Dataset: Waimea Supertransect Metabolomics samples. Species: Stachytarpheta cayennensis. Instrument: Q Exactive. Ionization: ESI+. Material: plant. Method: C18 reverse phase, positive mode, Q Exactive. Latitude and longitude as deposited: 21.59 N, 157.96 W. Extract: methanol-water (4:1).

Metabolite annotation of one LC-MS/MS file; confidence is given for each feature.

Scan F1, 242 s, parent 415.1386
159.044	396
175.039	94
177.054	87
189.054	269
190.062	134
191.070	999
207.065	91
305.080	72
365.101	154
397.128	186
Composition C22H23O8+; not identified further. (p = 1.00).
Peaks: 159.044: C10H7O2+ | 175.039: C10H7O3+ | 177.054: C10H9O3+ | 189.054: C11H9O3+ | 190.062: C11H10O3+• | 191.070: C11H11O3+ | 207.065: C11H11O4+ | 305.080: C19H13O4+ | 365.101: C21H17O6+ (loss of CH6O2) | 397.128: C22H21O7+ (loss of H2O)

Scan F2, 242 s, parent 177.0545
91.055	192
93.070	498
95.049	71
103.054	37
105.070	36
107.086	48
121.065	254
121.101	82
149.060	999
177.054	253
Composition C10H9O3+; not identified further. Likely class: Benzofurans. (p = 1.00).
Peaks: 91.055: C7H7+ (loss of C3H2O3) | 93.070: C7H9+ (loss of C3O3) | 95.049: C6H7O+ (loss of C4H2O2) | 121.065: C8H9O+ (loss of C2O2) | 149.060: C9H9O2+ (loss of CO) | 177.054: precursor

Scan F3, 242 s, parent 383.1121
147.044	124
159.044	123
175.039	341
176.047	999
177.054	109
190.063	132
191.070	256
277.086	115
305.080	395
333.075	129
Composition C21H19O7+; not identified further. (p = 1.00).
Peaks: 147.044: C9H7O2+ | 159.044: C10H7O2+ | 175.039: C10H7O3+ | 176.047: C10H8O3+• | 177.054: C10H9O3+ | 190.063: C11H10O3+• | 191.070: C11H11O3+ | 277.086: C18H13O3+ | 305.080: C19H13O4+ (loss of C2H6O3) | 333.075: C20H13O5+ (loss of CH6O2)

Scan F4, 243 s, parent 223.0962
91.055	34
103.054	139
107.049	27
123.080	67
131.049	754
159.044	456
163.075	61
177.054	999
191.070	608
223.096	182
Composition C12H15O4+; not identified further. (p = 1.00).
Peaks: 103.054: C8H7+ | 123.080: C8H11O+ | 131.049: C9H7O+ (loss of C3H8O3) | 159.044: C10H7O2+ (loss of C2H8O2) | 163.075: C10H11O2+ (loss of C2H4O2) | 177.054: C10H9O3+ (loss of C2H6O) | 191.070: C11H11O3+ (loss of CH4O) | 223.096: precursor

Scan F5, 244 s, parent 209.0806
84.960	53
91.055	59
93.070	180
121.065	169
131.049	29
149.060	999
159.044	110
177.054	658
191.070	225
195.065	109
Composition C11H13O4+; not identified further. (p = 1.00).
Peaks: 91.055: C7H7+ | 93.070: C7H9+ | 121.065: C8H9O+ (loss of C3H4O3) | 149.060: C9H9O2+ (loss of C2H4O2) | 159.044: C10H7O2+ (loss of CH6O2) | 177.054: C10H9O3+ (loss of CH4O) | 191.070: C11H11O3+ (loss of H2O) | 195.065: C10H11O4+ (loss of CH2)

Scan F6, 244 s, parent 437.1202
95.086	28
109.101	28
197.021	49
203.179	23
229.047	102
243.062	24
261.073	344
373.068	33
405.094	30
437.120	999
C22H22NaO8+; most likely C22H22O8 as [M+Na]+. No structure assigned. (p = 0.98).
Peaks: 95.086: C7H11+ | 109.101: C8H13+ | 197.021: C10H6NaO3+ | 229.047: C11H10NaO4+ | 243.062: C12H12NaO4+ | 261.073: C12H14NaO5+ | 405.094: C21H18NaO7+ (loss of CH4O) | 437.120: precursor

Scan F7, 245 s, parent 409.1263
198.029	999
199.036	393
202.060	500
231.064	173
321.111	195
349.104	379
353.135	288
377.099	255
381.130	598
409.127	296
No annotation.

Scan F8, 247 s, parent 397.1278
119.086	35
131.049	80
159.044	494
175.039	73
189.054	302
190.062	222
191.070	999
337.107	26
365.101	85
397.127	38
Composition C22H21O7+; not identified further. (p = 0.99).
Peaks: 131.049: C9H7O+ | 159.044: C10H7O2+ | 175.039: C10H7O3+ | 189.054: C11H9O3+ | 190.062: C11H10O3+• | 191.070: C11H11O3+ | 365.101: C21H17O6+ (loss of CH4O) | 397.127: precursor

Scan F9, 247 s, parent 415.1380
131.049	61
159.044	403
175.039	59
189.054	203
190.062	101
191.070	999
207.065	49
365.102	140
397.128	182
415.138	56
Composition C22H23O8+; not identified further. (p = 1.00).
Peaks: 131.049: C9H7O+ | 159.044: C10H7O2+ | 175.039: C10H7O3+ | 189.054: C11H9O3+ | 190.062: C11H10O3+• | 191.070: C11H11O3+ | 207.065: C11H11O4+ | 365.102: C21H17O6+ (loss of CH6O2) | 397.128: C22H21O7+ (loss of H2O) | 415.138: precursor

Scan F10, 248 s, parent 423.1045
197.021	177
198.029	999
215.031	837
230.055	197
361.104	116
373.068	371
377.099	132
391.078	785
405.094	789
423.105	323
C21H20NaO8+; most likely C21H20O8 as [M+Na]+. No structure assigned. (p = 0.98).
Peaks: 197.021: C10H6NaO3+ | 198.029: C10H7NaO3+• | 215.031: C10H8NaO4+ | 230.055: C11H11NaO4+• | 361.104: C20H18NaO5+ (loss of CH2O3) | 377.099: C20H18NaO6+ (loss of CH2O2) | 391.078: C20H16NaO7+ (loss of CH4O) | 405.094: C21H18NaO7+ (loss of H2O) | 423.105: precursor

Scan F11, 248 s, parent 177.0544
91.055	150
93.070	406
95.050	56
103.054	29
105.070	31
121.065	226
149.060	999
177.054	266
Composition C10H9O3+; not identified further. (p = 1.00).
Peaks: 91.055: C7H7+ (loss of C3H2O3) | 93.070: C7H9+ (loss of C3O3) | 95.050: C6H7O+ (loss of C4H2O2) | 121.065: C8H9O+ (loss of C2O2) | 149.060: C9H9O2+ (loss of CO) | 177.054: precursor

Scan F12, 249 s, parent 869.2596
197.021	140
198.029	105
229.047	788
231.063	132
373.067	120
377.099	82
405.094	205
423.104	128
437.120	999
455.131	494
Unknown.

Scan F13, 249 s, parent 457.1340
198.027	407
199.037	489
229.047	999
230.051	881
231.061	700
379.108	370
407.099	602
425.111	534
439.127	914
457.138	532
No annotation.

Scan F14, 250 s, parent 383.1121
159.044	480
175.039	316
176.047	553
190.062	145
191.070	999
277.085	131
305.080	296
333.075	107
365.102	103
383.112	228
Composition C21H19O7+; not identified further. (p = 1.00).
Peaks: 159.044: C10H7O2+ | 175.039: C10H7O3+ | 176.047: C10H8O3+• | 190.062: C11H10O3+• | 191.070: C11H11O3+ | 277.085: C18H13O3+ | 305.080: C19H13O4+ (loss of C2H6O3) | 333.075: C20H13O5+ (loss of CH6O2) | 365.102: C21H17O6+ (loss of H2O) | 383.112: precursor

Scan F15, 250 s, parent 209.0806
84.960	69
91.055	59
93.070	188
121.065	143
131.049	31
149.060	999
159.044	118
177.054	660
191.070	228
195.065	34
Composition C11H13O4+; not identified further. (p = 1.00).
Peaks: 91.055: C7H7+ | 93.070: C7H9+ | 121.065: C8H9O+ (loss of C3H4O3) | 149.060: C9H9O2+ (loss of C2H4O2) | 159.044: C10H7O2+ (loss of CH6O2) | 177.054: C10H9O3+ (loss of CH4O) | 191.070: C11H11O3+ (loss of H2O)

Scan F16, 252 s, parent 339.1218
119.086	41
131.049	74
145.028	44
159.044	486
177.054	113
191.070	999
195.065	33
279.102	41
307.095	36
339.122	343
Composition C20H19O5+; not identified further. (p = 0.99).
Peaks: 119.086: C9H11+ | 131.049: C9H7O+ | 145.028: C9H5O2+ | 159.044: C10H7O2+ | 177.054: C10H9O3+ | 191.070: C11H11O3+ | 279.102: C18H15O3+ (loss of C2H4O2) | 339.122: precursor

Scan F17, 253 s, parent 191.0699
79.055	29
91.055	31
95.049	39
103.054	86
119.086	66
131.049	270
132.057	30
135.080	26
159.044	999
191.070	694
Composition C11H11O3+; not identified further. Possibly formed in the source. (p = 1.00).
Peaks: 103.054: C8H7+ (loss of C3H4O3) | 119.086: C9H11+ (loss of C2O3) | 131.049: C9H7O+ (loss of C2H4O2) | 159.044: C10H7O2+ (loss of CH4O) | 191.070: precursor

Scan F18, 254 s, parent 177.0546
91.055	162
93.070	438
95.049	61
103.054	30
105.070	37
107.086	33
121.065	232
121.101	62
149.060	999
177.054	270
Composition C10H9O3+; not identified further. (p = 1.00).
Peaks: 91.055: C7H7+ (loss of C3H2O3) | 93.070: C7H9+ (loss of C3O3) | 95.049: C6H7O+ (loss of C4H2O2) | 121.065: C8H9O+ (loss of C2O2) | 149.060: C9H9O2+ (loss of CO) | 177.054: precursor

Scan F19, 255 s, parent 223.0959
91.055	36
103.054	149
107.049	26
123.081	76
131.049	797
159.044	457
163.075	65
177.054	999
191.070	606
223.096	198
C12H15O4+; most likely C12H14O4 as [M+H]+. No structure assigned. (p = 0.91).
Peaks: 103.054: C8H7+ | 123.081: C8H11O+ | 131.049: C9H7O+ (loss of C3H8O3) | 159.044: C10H7O2+ (loss of C2H8O2) | 163.075: C10H11O2+ (loss of C2H4O2) | 177.054: C10H9O3+ (loss of C2H6O) | 191.070: C11H11O3+ (loss of CH4O) | 223.096: precursor
Candidates for C12H14O4 [M+H]+, with the chance of each: dimethyl 2-benzylpropanedioate, COC(=O)C(Cc1ccccc1)C(=O)OC, p=0.06 | dimethyl 3,3a,6,6a-tetrahydropentalene-1,4-dicarboxylate, COC(=O)C1=CCC2C(C(=O)OC)=CCC12, p=0.04 | none of these, p=0.90

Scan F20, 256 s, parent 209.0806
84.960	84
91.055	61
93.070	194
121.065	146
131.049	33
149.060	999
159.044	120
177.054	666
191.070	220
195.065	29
Composition C11H13O4+; not identified further. (p = 1.00).
Peaks: 91.055: C7H7+ | 93.070: C7H9+ | 121.065: C8H9O+ (loss of C3H4O3) | 149.060: C9H9O2+ (loss of C2H4O2) | 159.044: C10H7O2+ (loss of CH6O2) | 177.054: C10H9O3+ (loss of CH4O) | 191.070: C11H11O3+ (loss of H2O)

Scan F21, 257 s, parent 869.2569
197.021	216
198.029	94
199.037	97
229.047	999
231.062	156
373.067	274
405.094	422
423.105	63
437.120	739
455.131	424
Not annotated.

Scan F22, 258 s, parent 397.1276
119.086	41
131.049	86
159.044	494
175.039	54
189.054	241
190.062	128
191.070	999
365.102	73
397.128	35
Composition C22H21O7+; not identified further. (p = 0.99).
Peaks: 119.086: C9H11+ | 131.049: C9H7O+ | 159.044: C10H7O2+ | 175.039: C10H7O3+ | 189.054: C11H9O3+ | 190.062: C11H10O3+• | 191.070: C11H11O3+ | 365.102: C21H17O6+ (loss of CH4O) | 397.128: precursor

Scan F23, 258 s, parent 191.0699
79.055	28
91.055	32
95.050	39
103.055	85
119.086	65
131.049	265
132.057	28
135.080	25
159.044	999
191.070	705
Composition C11H11O3+; not identified further. Possibly formed in the source. (p = 1.00).
Peaks: 103.055: C8H7+ (loss of C3H4O3) | 119.086: C9H11+ (loss of C2O3) | 131.049: C9H7O+ (loss of C2H4O2) | 159.044: C10H7O2+ (loss of CH4O) | 191.070: precursor

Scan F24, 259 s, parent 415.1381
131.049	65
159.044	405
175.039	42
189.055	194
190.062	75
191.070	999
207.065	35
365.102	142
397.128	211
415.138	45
Composition C22H23O8+; not identified further. (p = 1.00).
Peaks: 131.049: C9H7O+ | 159.044: C10H7O2+ | 175.039: C10H7O3+ | 189.055: C11H9O3+ | 191.070: C11H11O3+ | 365.102: C21H17O6+ (loss of CH6O2) | 397.128: C22H21O7+ (loss of H2O) | 415.138: precursor

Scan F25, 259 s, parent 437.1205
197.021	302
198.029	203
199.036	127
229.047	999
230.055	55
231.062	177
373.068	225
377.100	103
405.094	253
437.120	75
C22H22NaO8+; most likely C22H22O8 as [M+Na]+. No structure assigned. (p = 0.92).
Peaks: 197.021: C10H6NaO3+ | 198.029: C10H7NaO3+• | 199.036: C10H8NaO3+ | 229.047: C11H10NaO4+ | 231.062: C11H12NaO4+ | 377.100: C20H18NaO6+ (loss of C2H4O2) | 405.094: C21H18NaO7+ (loss of CH4O) | 437.120: precursor

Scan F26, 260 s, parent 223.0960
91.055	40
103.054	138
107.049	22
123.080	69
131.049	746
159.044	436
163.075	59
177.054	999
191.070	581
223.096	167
Composition C12H15O4+; not identified further. (p = 1.00).
Peaks: 103.054: C8H7+ | 123.080: C8H11O+ | 131.049: C9H7O+ (loss of C3H8O3) | 159.044: C10H7O2+ (loss of C2H8O2) | 163.075: C10H11O2+ (loss of C2H4O2) | 177.054: C10H9O3+ (loss of C2H6O) | 191.070: C11H11O3+ (loss of CH4O) | 223.096: precursor

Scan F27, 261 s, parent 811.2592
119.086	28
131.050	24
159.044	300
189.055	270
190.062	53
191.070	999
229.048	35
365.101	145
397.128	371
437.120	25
Unassigned.

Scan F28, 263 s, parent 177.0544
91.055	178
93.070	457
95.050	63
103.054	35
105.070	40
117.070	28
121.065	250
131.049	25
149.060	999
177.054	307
Composition C10H9O3+; not identified further. (p = 1.00).
Peaks: 91.055: C7H7+ (loss of C3H2O3) | 93.070: C7H9+ (loss of C3O3) | 95.050: C6H7O+ (loss of C4H2O2) | 105.070: C8H9+ (loss of C2O3) | 121.065: C8H9O+ (loss of C2O2) | 149.060: C9H9O2+ (loss of CO) | 177.054: precursor

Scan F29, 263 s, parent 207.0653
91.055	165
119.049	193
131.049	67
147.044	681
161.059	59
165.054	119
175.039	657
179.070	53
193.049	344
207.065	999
Composition C11H11O4+; not identified further. (p = 1.00).
Peaks: 91.055: C7H7+ | 119.049: C8H7O+ (loss of C3H4O3) | 131.049: C9H7O+ (loss of C2H4O3) | 147.044: C9H7O2+ (loss of C2H4O2) | 161.059: C10H9O2+ (loss of CH2O2) | 165.054: C9H9O3+ (loss of C2H2O) | 175.039: C10H7O3+ (loss of CH4O) | 179.070: C10H11O3+ (loss of CO) | 193.049: C10H9O4+ (loss of CH2) | 207.065: precursor

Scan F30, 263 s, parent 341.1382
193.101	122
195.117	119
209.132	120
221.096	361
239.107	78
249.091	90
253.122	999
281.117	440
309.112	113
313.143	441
Composition C20H21O5+; not identified further. (p = 0.95).
Peaks: 193.101: C15H13+ | 195.117: C15H15+ | 209.132: C16H17+ | 221.096: C16H13O+ | 239.107: C16H15O2+ | 249.091: C17H13O2+ (loss of C3H8O3) | 253.122: C17H17O2+ (loss of C3H4O3) | 281.117: C18H17O3+ (loss of C2H4O2) | 309.112: C19H17O4+ (loss of CH4O) | 313.143: C19H21O4+ (loss of CO)
